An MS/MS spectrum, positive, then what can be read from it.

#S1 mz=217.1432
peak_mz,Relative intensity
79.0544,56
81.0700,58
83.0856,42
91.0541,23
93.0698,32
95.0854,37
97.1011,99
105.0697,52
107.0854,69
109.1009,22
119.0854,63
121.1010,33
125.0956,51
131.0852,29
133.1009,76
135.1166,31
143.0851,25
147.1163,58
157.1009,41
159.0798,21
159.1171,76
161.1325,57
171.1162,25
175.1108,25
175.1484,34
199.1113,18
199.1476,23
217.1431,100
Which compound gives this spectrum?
Ion formula C11H21O4+; adduct and structure open. Observed at 4.4 min.
Annotated peaks: 217.1431 C11H21O4+ precursor; 135.1166 C10H15+ (loss of CH6O4); 133.1009 C10H13+ (loss of CH8O4); 131.0852 C10H11+ (loss of CH10O4); 119.0854 C9H11+ (loss of C2H10O4); 109.1009 C8H13+ (loss of C3H8O4); 107.0854 C8H11+ (loss of C3H10O4); 105.0697 C8H9+ (loss of C3H12O4); 97.1011 C7H13+ (loss of C4H8O4); 95.0854 C7H11+ (loss of C4H10O4); 93.0698 C7H9+ (loss of C4H12O4); 91.0541 C7H7+ (loss of C4H14O4); 83.0856 C6H11+ (loss of C5H10O4); 81.0700 C6H9+ (loss of C5H12O4); 79.0544 C6H7+ (loss of C5H14O4)

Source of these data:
Study organism: Homo sapiens
Acquired on: Q Exactive
Preparation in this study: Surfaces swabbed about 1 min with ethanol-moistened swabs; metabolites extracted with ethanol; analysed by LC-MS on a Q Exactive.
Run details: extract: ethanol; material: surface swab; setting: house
Dataset: Homechem LCMS data
MassIVE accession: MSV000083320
